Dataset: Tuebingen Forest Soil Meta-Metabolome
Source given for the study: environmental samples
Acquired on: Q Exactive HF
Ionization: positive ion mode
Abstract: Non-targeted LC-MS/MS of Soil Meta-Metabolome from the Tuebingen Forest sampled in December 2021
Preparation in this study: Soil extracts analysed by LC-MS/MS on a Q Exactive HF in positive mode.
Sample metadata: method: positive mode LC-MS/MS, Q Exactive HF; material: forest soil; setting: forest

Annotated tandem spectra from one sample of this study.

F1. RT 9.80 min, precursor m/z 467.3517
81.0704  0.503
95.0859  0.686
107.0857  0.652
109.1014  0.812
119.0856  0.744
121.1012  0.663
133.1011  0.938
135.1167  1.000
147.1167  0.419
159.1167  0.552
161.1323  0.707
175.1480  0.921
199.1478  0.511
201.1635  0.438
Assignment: Level 3: related to the [M+H-H2O]+ ion of Alisol B 23-acetate, CC(=O)OC(CC(C)C1=C2CC(O)C3C4(C)CCC(=O)C(C)(C)C4CCC3(C)C2(C)CC1)C1OC1(C)C, with -CH2O (-30.0106 Da). That gives C31H47O3+. Treat the relationship as a lead only.
Assigned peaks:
  m/z 81.0704 C6H9+
  m/z 95.0859 C7H11+
  m/z 107.0857 C8H11+
  m/z 109.1014 C8H13+
  m/z 119.0856 C9H11+
  m/z 175.1480 C13H19+
  m/z 199.1478 C15H19+
  m/z 201.1635 C15H21+

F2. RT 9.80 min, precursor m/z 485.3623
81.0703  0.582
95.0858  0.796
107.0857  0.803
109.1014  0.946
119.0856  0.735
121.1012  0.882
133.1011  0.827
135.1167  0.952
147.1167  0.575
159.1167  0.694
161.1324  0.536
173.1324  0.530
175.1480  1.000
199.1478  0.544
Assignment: The ion is C31H49O4+.
Assigned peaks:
  m/z 81.0703 C6H9+
  m/z 95.0858 C7H11+
  m/z 107.0857 C8H11+
  m/z 109.1014 C8H13+
  m/z 119.0856 C9H11+
  m/z 175.1480 C13H19+
  m/z 199.1478 C15H19+

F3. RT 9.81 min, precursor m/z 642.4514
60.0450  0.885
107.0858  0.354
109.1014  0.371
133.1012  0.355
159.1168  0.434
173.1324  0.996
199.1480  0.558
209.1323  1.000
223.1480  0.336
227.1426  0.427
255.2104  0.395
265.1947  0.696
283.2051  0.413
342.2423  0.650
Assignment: The ion is C42H60NO4+. This ion alone may not settle the call.
Assigned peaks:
  m/z 60.0450 C2H6NO+
  m/z 107.0858 C8H11+
  m/z 109.1014 C8H13+
  m/z 199.1480 C15H19+
  m/z 209.1323 C16H17+
  m/z 223.1480 C17H19+
  m/z 227.1426 C16H19O+
  m/z 255.2104 C19H27+
  m/z 265.1947 C20H25+
  m/z 283.2051 C20H27O+
  m/z 342.2423 C22H32NO2+

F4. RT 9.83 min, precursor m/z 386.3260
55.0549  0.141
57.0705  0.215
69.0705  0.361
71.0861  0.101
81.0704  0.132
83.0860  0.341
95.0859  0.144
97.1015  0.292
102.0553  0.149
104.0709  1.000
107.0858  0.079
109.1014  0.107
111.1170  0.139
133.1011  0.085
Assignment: The ion is C22H44NO4+.
Assigned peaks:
  m/z 55.0549 C4H7+
  m/z 57.0705 C4H9+
  m/z 69.0705 C5H9+
  m/z 71.0861 C5H11+
  m/z 81.0704 C6H9+
  m/z 83.0860 C6H11+
  m/z 95.0859 C7H11+
  m/z 97.1015 C7H13+
  m/z 102.0553 C4H8NO2+
  m/z 104.0709 C4H10NO2+
  m/z 107.0858 C8H11+
  m/z 109.1014 C8H13+
  m/z 111.1170 C8H15+

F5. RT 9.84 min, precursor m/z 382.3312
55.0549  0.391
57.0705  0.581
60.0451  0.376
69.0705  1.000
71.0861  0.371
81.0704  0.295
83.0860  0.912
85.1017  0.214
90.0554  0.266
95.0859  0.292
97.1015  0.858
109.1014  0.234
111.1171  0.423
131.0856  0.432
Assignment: The ion is C23H44NO3+.
Assigned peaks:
  m/z 55.0549 C4H7+
  m/z 57.0705 C4H9+
  m/z 60.0451 C2H6NO+
  m/z 69.0705 C5H9+
  m/z 71.0861 C5H11+
  m/z 81.0704 C6H9+
  m/z 83.0860 C6H11+
  m/z 85.1017 C6H13+
  m/z 90.0554 C3H8NO2+
  m/z 95.0859 C7H11+
  m/z 97.1015 C7H13+
  m/z 109.1014 C8H13+
  m/z 111.1171 C8H15+
